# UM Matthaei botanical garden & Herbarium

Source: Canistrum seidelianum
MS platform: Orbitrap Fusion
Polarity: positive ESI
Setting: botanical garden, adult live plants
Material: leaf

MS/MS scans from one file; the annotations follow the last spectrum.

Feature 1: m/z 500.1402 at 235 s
111.0443 7 C6H7O2+
137.0234 63 C7H5O3+
139.0387 18 C7H7O3+
145.0495 4
147.0444 4 C9H7O2+
155.0339 100 C7H7O4+
167.0339 75 C8H7O4+
320.1308 5
361.9886 4
Feature 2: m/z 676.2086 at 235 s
85.0290 10 C4H5O2+
139.1217 5
145.0496 6 C6H9O4+
231.0645 11 C13H11O4+
259.0598 100 C14H11O5+
283.0599 8 C16H11O5+
285.0395 21 C15H9O6+
303.0498 66 C15H11O7+
305.2485 5 C20H33O2+
Feature 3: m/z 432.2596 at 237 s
85.0652 3
95.0861 9 C7H11+
113.0599 9 C6H9O2+
119.0860 4 C9H11+
123.0806 8 C8H11O+
135.1168 8 C10H15+
149.0962 20 C10H13O+
161.1327 11 C12H17+
163.1114 7 C11H15O+
165.1273 5 C11H17O+
179.1429 4
189.1274 13 C13H17O+
207.1380 100 C13H19O2+
225.1484 5 C13H21O3+
Feature 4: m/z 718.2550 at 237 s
69.0341 6 C4H5O+
75.0642 6
78.0885 6
81.0342 13 C5H5O+
85.0291 21 C4H5O2+
87.0085 5 C3H3O3+
97.0290 19 C5H5O2+
105.0184 11 C3H5O4+
109.0288 45 C6H5O2+
127.0391 100 C6H7O3+
129.0183 12 C5H5O4+
137.0595 13 C8H9O2+
145.0497 25 C6H9O4+
159.0285 10 C6H7O5+
179.0704 15 C10H11O3+
213.0399 13 C9H9O6+
220.9150 7
221.0807 11 C12H13O4+
231.0497 25 C9H11O7+
243.8893 6
245.0808 47 C14H13O4+
249.0606 8 C9H13O8+
263.0908 19 C14H15O5+
273.0591 7
288.7252 6
309.3211 6
333.0835 8 C13H17O10+
357.0820 25 C15H17O10+
375.0924 24 C15H19O11+
448.9417 6
505.1886 7 C29H29O8+
Feature 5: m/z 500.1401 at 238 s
137.0234 100 C7H5O3+
139.0392 5
145.0495 3 C6H9O4+
155.0339 55 C7H7O4+
167.0339 34
299.0761 20 C13H15O8+
Feature 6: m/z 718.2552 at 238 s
69.0341 10 C4H5O+
81.0340 9 C5H5O+
85.0291 29 C4H5O2+
97.0288 12 C5H5O2+
109.0287 47 C6H5O2+
127.0391 100 C6H7O3+
129.0185 9 C5H5O4+
137.0258 6
137.0596 23 C8H9O2+
141.0179 10 C6H5O4+
145.0495 28 C6H9O4+
147.0293 8 C5H7O5+
159.0290 11 C6H7O5+
171.0283 7 C7H7O5+
179.0708 18 C10H11O3+
195.0294 8 C9H7O5+
203.0703 14 C12H11O3+
213.0391 20 C9H9O6+
221.0804 10 C12H13O4+
231.0498 42 C9H11O7+
245.0804 41 C14H13O4+
249.0598 8 C9H13O8+
263.0914 22 C14H15O5+
273.0582 7
287.0898 8
293.8504 7
333.0796 8
339.0703 7 C15H15O9+
357.0819 27 C15H17O10+
375.0923 35 C15H19O11+
391.8226 8
493.1382 12 C16H29O17+
511.1443 7 C23H27O13+
669.3681 7
Feature 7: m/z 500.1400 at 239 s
111.0442 6 C6H7O2+
127.0390 4
137.0234 100 C7H5O3+
139.0392 7 C7H7O3+
155.0339 61 C7H7O4+
167.0339 39 C8H7O4+
210.2181 3
299.0774 16 C13H15O8+
435.9447 4
Feature 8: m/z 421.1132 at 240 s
85.0290 11 C4H5O2+
127.0390 3
149.0234 17 C8H5O3+
231.0651 21 C13H11O4+
259.0600 100 C14H11O5+
301.0705 3
Feature 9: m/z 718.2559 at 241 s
58.9863 4
69.0341 15 C4H5O+
69.9141 5
81.0342 15 C5H5O+
85.0290 33 C4H5O2+
97.0290 16 C5H5O2+
99.0446 12 C5H7O2+
105.0187 14 C3H5O4+
109.0287 59 C6H5O2+
127.0390 100 C6H7O3+
129.0188 8 C5H5O4+
137.0598 21 C8H9O2+
145.0500 29 C6H9O4+
147.0290 13 C5H7O5+
159.0291 14 C6H7O5+
161.0601 6 C10H9O2+
175.0755 5 C11H11O2+
179.0702 18 C10H11O3+
189.0400 10 C7H9O6+
203.0705 11 C12H11O3+
213.0397 17 C9H9O6+
221.0813 18 C12H13O4+
231.0497 34 C9H11O7+
245.0806 44 C14H13O4+
249.0608 6 C9H13O8+
263.0912 30 C14H15O5+
272.9770 6
336.1644 11 C14H26NO8+
349.0895 6
357.0807 40 C15H17O10+
375.0919 28 C15H19O11+
433.6795 7
493.1358 11 C23H25O12+
511.1447 7 C23H27O13+
Feature 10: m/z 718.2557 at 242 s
69.0343 7 C4H5O+
81.0340 10 C5H5O+
85.0289 34 C4H5O2+
97.0289 20 C5H5O2+
105.0183 10 C3H5O4+
109.0287 50 C6H5O2+
127.0391 100 C6H7O3+
129.0187 8 C5H5O4+
137.0598 19 C8H9O2+
141.0184 6 C6H5O4+
145.0495 38 C6H9O4+
147.0289 13 C5H7O5+
159.0288 9 C6H7O5+
161.0600 6 C10H9O2+
165.0542 9 C9H9O3+
179.0704 16 C10H11O3+
189.0392 7 C7H9O6+
203.0705 9 C12H11O3+
213.0393 20 C9H9O6+
217.0858 6 C13H13O3+
221.0811 13 C12H13O4+
231.0497 34 C9H11O7+
245.0808 43 C14H13O4+
249.0607 8 C9H13O8+
263.0915 31 C14H15O5+
273.0600 10 C11H13O8+
285.0608 6 C12H13O8+
291.0715 6 C11H15O9+
333.0809 10 C13H17O10+
339.0703 5 C15H15O9+
357.0813 29 C15H17O10+
375.0925 31 C15H19O11+
393.1042 7 C15H21O12+
475.1234 6
493.1342 7 C23H25O12+
511.1442 12 C23H27O13+
Feature 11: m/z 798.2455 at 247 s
85.0290 3
127.0390 6 C6H7O3+
137.0233 100 C7H5O3+
139.0391 4
145.0495 7 C6H9O4+
155.0339 33 C7H7O4+
167.0340 16 C8H7O4+
281.0646 6 C13H13O7+
299.0752 17 C13H15O8+
303.0477 4
465.1004 3
Feature 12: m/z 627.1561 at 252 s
85.0289 12 C4H5O2+
127.0392 5 C6H7O3+
145.0499 4
303.0497 100 C15H11O7+
465.1016 13 C21H21O12+
Feature 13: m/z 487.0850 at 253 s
185.0417 6 C6H10NaO5+
325.0317 100 C15H10NaO7+
487.0847 65 C21H20NaO12+ precursor
Feature 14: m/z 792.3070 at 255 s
175.0391 7 C10H7O3+
177.0549 4 C10H9O3+
181.0858 4 C10H13O3+
205.0493 6 C11H9O4+
206.0576 5
207.0652 100 C11H11O4+
209.0799 16
210.0887 13 C11H14O4+•
351.1089 4
369.1191 5 C17H21O9+
Feature 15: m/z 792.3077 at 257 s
114.1042 5
116.0008 6
175.0391 15 C10H7O3+
177.0548 8 C10H9O3+
203.9023 6
207.0648 100 C11H11O4+
209.0810 15 C11H13O4+
210.0881 11 C11H14O4+•
222.2494 6
336.1620 10
336.1974 9 C22H26NO2+
368.1063 7 C27H14NO+
422.9930 6
440.5387 7
624.1522 7
Feature 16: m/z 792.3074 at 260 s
175.0386 6 C10H7O3+
205.0495 5 C11H9O4+
207.0652 100 C11H11O4+
209.0808 13 C11H13O4+
210.0888 10 C11H14O4+•
303.0498 6 C15H11O7+
304.0543 4
341.1011 3
369.1186 4 C17H21O9+
Feature 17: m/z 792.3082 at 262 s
63.9135 6
74.9885 6
127.0386 7 C6H7O3+
205.0480 8
207.0651 100 C11H11O4+
209.0814 16 C11H13O4+
210.0891 9
269.3142 6
303.0493 28 C15H11O7+
304.0537 18
460.8053 7
Feature 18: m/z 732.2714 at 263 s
69.0341 12 C4H5O+
81.0341 11 C5H5O+
85.0288 31 C4H5O2+
97.0287 18 C5H5O2+
105.0186 12 C3H5O4+
109.0287 54 C6H5O2+
127.0391 100 C6H7O3+
137.0597 9 C8H9O2+
145.0500 32 C6H9O4+
147.0291 12 C5H7O5+
151.0753 29 C9H11O2+
159.0291 10 C6H7O5+
179.0703 8 C10H11O3+
193.0858 12 C11H13O3+
213.0393 18 C9H9O6+
225.1336 6 C9H21O6+
231.0491 34 C9H11O7+
245.0800 14 C14H13O4+
249.0602 8 C9H13O8+
259.0967 22 C15H15O4+
263.0915 12 C14H15O5+
277.1067 9 C15H17O5+
287.0551 13 C15H11O6+
303.0693 7
333.0786 9
336.1655 9 C14H26NO8+
336.2016 9 C15H30NO7+
339.0682 9
357.0811 31 C15H17O10+
375.0919 30 C15H19O11+

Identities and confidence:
1 (500.1402): Ion C21H26NO13+, likely [M+NH4]+ of C21H22O13; structure open. Confidence 0.99.
Possible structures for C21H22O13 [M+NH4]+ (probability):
  O=C(O)Cc1c(O)cc(OC2OC(CO)C(O)C(O)C2O)cc1OC(=O)c1ccc(O)c(O)c1 0.15
  O=C(O)Cc1c(O)cc(O)cc1OC1OC(COC(=O)c2ccc(O)c(O)c2)C(O)C(O)C1O (in silico) 0.04
  not listed 0.81
2 (676.2086): Ion C28H38NO18+, likely [M+NH4]+ of C28H34O18; structure open.
3 (432.2596): Ion C21H38NO8+, likely [M+NH4]+ of C21H34O8; structure open.
4 (718.2550): Ion formula probably C31H44NO18+. Confidence 0.78.
5 (500.1401): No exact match. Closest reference: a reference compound, COc1cc(C(=O)O)ccc1OC1OC(COC(=O)c2ccc(O)c(O)c2)C(O)C(O)C1O ([M+NH4]+ 484.1450), shifted by +15.9949 (+O). So [M+NH4]+ of C21H22O13. The formula is firmer than the structure.
6 (718.2552): Ion formula probably C31H44NO18+.
7 (500.1400): Ion C21H26NO13+, likely [M+NH4]+ of C21H22O13; structure open.
Possible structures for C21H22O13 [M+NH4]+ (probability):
  O=C(O)Cc1c(O)cc(OC2OC(CO)C(O)C(O)C2O)cc1OC(=O)c1ccc(O)c(O)c1 0.15
  O=C(O)Cc1c(O)cc(O)cc1OC1OC(COC(=O)c2ccc(O)c(O)c2)C(O)C(O)C1O (in silico) 0.04
  not listed 0.81
8 (421.1132): Composition C20H21O10+; not identified further.
9 (718.2559): Ion formula probably C31H44NO18+.
10 (718.2557): Ion C31H44NO18+, likely [M+NH4]+ of C31H40O18; structure open. Confidence 0.70.
11 (798.2455): Ion C35H44NO20+, likely [M+NH4]+ of C35H40O20; structure open. Confidence 0.98.
12 (627.1561): Quercetin 3-O-sophoroside, O=c1c(OC2OC(CO)C(O)C(O)C2OC2OC(CO)C(O)C(O)C2O)c(-c2ccc(O)c(O)c2)oc2cc(O)cc(O)c12 or a close isomer (C27H30O17, [M+H]+). Likely class: Flavonoids.
Possible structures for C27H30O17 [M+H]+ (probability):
  q-Gal-glu, O=c1c(OC2OC(CO)C(O)C(O)C2O)c(-c2ccc(O)c(O)c2)oc2cc(OC3OC(CO)C(O)C(O)C3O)cc(O)c12 0.24
  Quercetin 3-gentiobioside, O=c1c(OC2OC(COC3OC(CO)C(O)C(O)C3O)C(O)C(O)C2O)c(-c2ccc(O)c(O)c2)oc2cc(O)cc(O)c12 0.07
  Quercetin 3-O-sophoroside, O=c1c(OC2OC(CO)C(O)C(O)C2OC2OC(CO)C(O)C(O)C2O)c(-c2ccc(O)c(O)c2)oc2cc(O)cc(O)c12 0.07
  Quercetin-3,4'-O-di-beta-glucoside, O=c1c(OC2OC(CO)C(O)C(O)C2O)c(-c2ccc(OC3OC(CO)C(O)C(O)C3O)c(O)c2)oc2cc(O)cc(O)c12 0.04
  Quercetin 3-beta-laminaribioside, O=c1c(OC2OC(CO)C(O)C(OC3OC(CO)C(O)C(O)C3O)C2O)c(-c2ccc(O)c(O)c2)oc2cc(O)cc(O)c12 0.04
  not listed 0.54
13 (487.0850): Composition C21H20NaO12+; not identified further. Confidence 0.98.
Possible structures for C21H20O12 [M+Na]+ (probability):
  O=c1c(O)c(-c2ccc(O)c(O)c2)oc2cc(O)cc(OC3OC(CO)C(O)C(O)C3O)c12 0.15
  O=C1C(=O)C(c2ccc(O)c(O)c2)Oc2cc(OC3OC(CO)C(O)C(O)C3O)cc(O)c21 0.06
  Bractein, O=C1C(=Cc2cc(O)c(O)c(O)c2)Oc2cc(O)cc(OC3OC(CO)C(O)C(O)C3O)c21 0.05
  not listed 0.74
14 (792.3070): Ion C38H50NO17+, likely [M+NH4]+ of C38H46O17; structure open. Confidence 0.93.
15 (792.3077): Ion C38H50NO17+, likely [M+NH4]+ of C38H46O17; structure open. Confidence 0.91.
16 (792.3074): Ion C38H50NO17+, likely [M+NH4]+ of C38H46O17; structure open. Confidence 0.95.
17 (792.3082): Ion C38H50NO17+, likely [M+NH4]+ of C38H46O17; structure open.
18 (732.2714): Ion C32H46NO18+, likely [M+NH4]+ of C32H42O18; structure open.
